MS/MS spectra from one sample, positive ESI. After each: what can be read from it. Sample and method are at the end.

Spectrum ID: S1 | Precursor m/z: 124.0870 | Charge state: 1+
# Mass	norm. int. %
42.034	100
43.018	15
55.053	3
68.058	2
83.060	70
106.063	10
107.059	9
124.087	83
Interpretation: Composition C6H10N3+; not identified further. Confidence 1.00. Elutes at 1335 s.
Assigned peaks: 42.034 C2H4N+ loss of C4H6N2; 83.060 C4H7N2+ loss of C2H3N; 124.087 precursor

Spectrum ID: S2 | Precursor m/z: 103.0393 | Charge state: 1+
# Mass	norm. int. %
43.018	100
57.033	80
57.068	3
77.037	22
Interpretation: Composition C4H7O3+; not identified further. Possibly formed in the source. Confidence 1.00. Elutes at 1350 s.
Assigned peaks: 43.018 C2H3O+ loss of C2H4O2; 57.033 C3H5O+ loss of CH2O2

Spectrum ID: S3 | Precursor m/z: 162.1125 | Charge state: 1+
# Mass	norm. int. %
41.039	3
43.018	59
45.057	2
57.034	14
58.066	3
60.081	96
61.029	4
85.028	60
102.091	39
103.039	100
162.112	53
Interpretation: Composition C7H16NO3+; not identified further. Likely class: Organonitrogen compounds. Confidence 1.00. Elutes at 1353 s.
Assigned peaks: 43.018 C2H3O+; 57.034 C3H5O+; 60.081 C3H10N+; 85.028 C4H5O2+ loss of C3H11NO; 102.091 C5H12NO+ loss of C2H4O2; 103.039 C4H7O3+ loss of C3H9N; 162.112 precursor

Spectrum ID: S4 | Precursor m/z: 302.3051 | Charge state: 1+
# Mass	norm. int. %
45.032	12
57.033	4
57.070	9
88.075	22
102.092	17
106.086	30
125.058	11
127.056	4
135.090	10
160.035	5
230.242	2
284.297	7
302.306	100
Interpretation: Composition C18H40NO2+; not identified further. Confidence 1.00. Elutes at 1330 s.
Assigned peaks: 57.033 C3H5O+; 57.070 C4H9+; 88.075 C4H10NO+; 102.092 C5H12NO+; 106.086 C4H12NO2+; 302.306 precursor
Chance of each structure: 0.30 stearic acid, CCCCCCCCCCCCCCCCCC(=O)O as [M+NH4]+; 0.27 2,2'-(Tetradecylimino)diethanol, CCCCCCCCCCCCCCN(CCO)CCO as [M+H]+; 0.43 not listed

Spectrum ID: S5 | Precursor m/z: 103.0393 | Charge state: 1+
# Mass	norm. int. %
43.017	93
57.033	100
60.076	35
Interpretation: Composition C4H7O3+; not identified further. Possibly formed in the source. Confidence 1.00. Elutes at 1382 s.
Assigned peaks: 43.017 C2H3O+ loss of C2H4O2; 57.033 C3H5O+ loss of CH2O2

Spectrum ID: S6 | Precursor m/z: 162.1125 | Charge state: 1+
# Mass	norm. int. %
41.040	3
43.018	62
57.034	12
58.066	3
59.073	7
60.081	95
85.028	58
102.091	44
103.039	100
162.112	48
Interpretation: Composition C7H16NO3+; not identified further. Likely class: Organonitrogen compounds. Confidence 1.00. Elutes at 1351 s.
Assigned peaks: 43.018 C2H3O+; 57.034 C3H5O+; 60.081 C3H10N+; 85.028 C4H5O2+ loss of C3H11NO; 102.091 C5H12NO+ loss of C2H4O2; 103.039 C4H7O3+ loss of C3H9N; 162.112 precursor

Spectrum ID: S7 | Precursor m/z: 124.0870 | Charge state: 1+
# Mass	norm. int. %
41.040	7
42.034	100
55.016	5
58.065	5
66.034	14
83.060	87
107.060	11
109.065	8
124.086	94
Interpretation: Composition C6H10N3+; not identified further. Confidence 0.98. Elutes at 1338 s.
Assigned peaks: 42.034 C2H4N+ loss of C4H6N2; 58.065 C3H8N+ loss of C3H2N2; 66.034 C4H4N+ loss of C2H6N2; 83.060 C4H7N2+ loss of C2H3N; 107.060 C6H7N2+ loss of NH3; 124.086 precursor

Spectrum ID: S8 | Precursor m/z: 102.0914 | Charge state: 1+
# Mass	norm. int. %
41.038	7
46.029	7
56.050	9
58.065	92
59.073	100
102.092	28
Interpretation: Composition C5H12NO+; not identified further. Likely class: Organonitrogen compounds. Possibly formed in the source. Confidence 0.97. Elutes at 1353 s.
Assigned peaks: 41.038 C3H5+ loss of C2H7NO; 46.029 CH4NO+ loss of C4H8; 56.050 C3H6N+ loss of C2H6O; 58.065 C3H8N+ loss of C2H4O; 102.092 precursor

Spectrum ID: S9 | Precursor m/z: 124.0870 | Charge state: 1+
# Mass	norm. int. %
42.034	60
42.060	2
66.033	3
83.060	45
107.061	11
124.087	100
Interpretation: Composition C6H10N3+; not identified further. Confidence 1.00. Elutes at 1372 s.
Assigned peaks: 42.034 C2H4N+ loss of C4H6N2; 66.033 C4H4N+ loss of C2H6N2; 83.060 C4H7N2+ loss of C2H3N; 124.087 precursor

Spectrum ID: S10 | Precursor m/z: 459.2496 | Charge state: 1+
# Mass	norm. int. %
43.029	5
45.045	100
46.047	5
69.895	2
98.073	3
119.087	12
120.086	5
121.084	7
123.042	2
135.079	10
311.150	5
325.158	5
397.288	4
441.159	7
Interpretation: No annotation. Elutes at 1362 s.

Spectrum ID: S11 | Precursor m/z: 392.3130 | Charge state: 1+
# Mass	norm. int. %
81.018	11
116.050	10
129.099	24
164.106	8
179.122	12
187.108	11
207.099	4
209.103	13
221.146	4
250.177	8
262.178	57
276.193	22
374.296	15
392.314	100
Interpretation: Unassigned. Elutes at 1356 s.

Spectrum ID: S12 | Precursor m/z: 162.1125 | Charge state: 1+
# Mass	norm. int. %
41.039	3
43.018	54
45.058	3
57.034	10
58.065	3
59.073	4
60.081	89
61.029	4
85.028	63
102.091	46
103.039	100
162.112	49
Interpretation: Composition C7H16NO3+; not identified further. Likely class: Organonitrogen compounds. Confidence 1.00. Elutes at 1319 s.
Assigned peaks: 43.018 C2H3O+; 57.034 C3H5O+; 60.081 C3H10N+; 85.028 C4H5O2+ loss of C3H11NO; 102.091 C5H12NO+ loss of C2H4O2; 103.039 C4H7O3+ loss of C3H9N; 162.112 precursor

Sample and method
Species: Homo sapiens
Mass spectrometer: 6545 Q-TOF LC/MS
Dose: 10 uL injection
Data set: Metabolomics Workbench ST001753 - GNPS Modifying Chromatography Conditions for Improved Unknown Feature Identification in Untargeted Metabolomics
